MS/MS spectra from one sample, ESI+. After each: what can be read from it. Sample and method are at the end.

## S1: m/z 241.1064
mz=181.0855 int=100 C10H13O3+
mz=199.1155 int=79
mz=167.0700 int=67 C9H11O3+
mz=177.0906 int=57 C11H13O2+
mz=105.0698 int=41 C8H9+
mz=222.1128 int=40
mz=182.0442 int=37
mz=198.1122 int=35
mz=205.0853 int=35 C12H13O3+
mz=223.0944 int=35
mz=195.1007 int=32 C11H15O3+
mz=122.0961 int=30
mz=135.0803 int=29 C9H11O+
mz=163.0741 int=28 C10H11O2+
mz=121.0644 int=21 C8H9O+
mz=153.0909 int=19 C9H13O2+
mz=91.0543 int=19 C7H7+
mz=200.1155 int=19
mz=93.0699 int=17 C7H9+
mz=85.0646 int=16 C5H9O+
mz=180.1013 int=16
mz=113.0594 int=16 C6H9O2+
mz=149.0960 int=15 C10H13O+
mz=107.0852 int=14 C8H11+
mz=101.0596 int=14 C5H9O2+
mz=196.0952 int=14
mz=205.1181 int=13
mz=71.0492 int=13 C4H7O+
mz=95.0850 int=13 C7H11+
mz=137.0958 int=13 C9H13O+
mz=139.0388 int=12 C7H7O3+
mz=139.0752 int=12 C8H11O2+
mz=159.9684 int=12
mz=140.0698 int=12
mz=223.1323 int=12
mz=69.0696 int=11 C5H9+
-> C12H17O5+; most likely C12H16O5 as [M+H]+. No structure assigned. Confidence 0.93. Elutes at 2.5 min.

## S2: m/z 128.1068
mz=86.0962 int=100 C5H12N+
mz=128.1067 int=68 precursor
mz=69.0698 int=44 C5H9+
mz=83.0853 int=36 C6H11+
mz=55.0545 int=21 C4H7+
mz=82.0650 int=15 C5H8N+
mz=81.0697 int=11 C6H9+
mz=83.0489 int=10 C5H7O+
mz=111.0803 int=9 C7H11O+
mz=85.0283 int=9
mz=57.0700 int=8 C4H9+
mz=110.0598 int=8
mz=67.0542 int=7 C5H7+
mz=111.0438 int=6
mz=100.0756 int=5 C5H10NO+
mz=109.0646 int=5
mz=85.0506 int=5
mz=73.0647 int=4 C4H9O+
mz=60.0445 int=4 C2H6NO+
-> Composition C7H14NO+; not identified further. Confidence 1.00. Elutes at 2.4 min.
Candidates, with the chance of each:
- 3-Amino-5-methylhexanoic acid, CC(C)CC(N)CC(=O)O as [M+H-H2O]+: 0.24
- 4-butylazetidin-2-one, CCCCC1CC(=O)N1 as [M+H]+: 0.05
- 3-Amino-4-methylhexanoic acid, CCC(C)C(N)CC(=O)O as [M+H-H2O]+: 0.04
- 4-(2-methylpropyl)azetidin-2-one, CC(C)CC1CC(=O)N1 as [M+H]+: 0.03
- none of these: 0.64

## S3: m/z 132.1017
mz=86.0962 int=100 C5H12N+
mz=105.0697 int=17
mz=91.0541 int=7
mz=87.0996 int=4
-> C6H14NO2+; most likely C6H13NO2 as [M+H]+. No structure assigned. Likely class: Carboxylic acids and derivatives. Confidence 1.00. Elutes at 2.5 min.
Candidates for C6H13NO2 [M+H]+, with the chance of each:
- Leucine, CC(C)CC(N)C(=O)O: 0.15
- Isoleucine, CCC(C)C(N)C(=O)O: 0.04
- Norleucine, CCCCC(N)C(=O)O: 0.04
- none of these: 0.77

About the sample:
Organism: Alternaria
Instrument: Q Exactive
Study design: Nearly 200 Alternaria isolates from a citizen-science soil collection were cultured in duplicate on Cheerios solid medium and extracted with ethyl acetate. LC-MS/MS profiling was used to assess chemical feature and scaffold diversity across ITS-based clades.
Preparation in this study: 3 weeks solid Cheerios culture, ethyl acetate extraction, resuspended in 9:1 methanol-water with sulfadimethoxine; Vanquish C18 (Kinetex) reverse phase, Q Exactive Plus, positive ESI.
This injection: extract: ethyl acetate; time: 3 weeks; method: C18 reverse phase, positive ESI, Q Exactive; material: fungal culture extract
Title: Chemical and Genetic Fungal Diversity
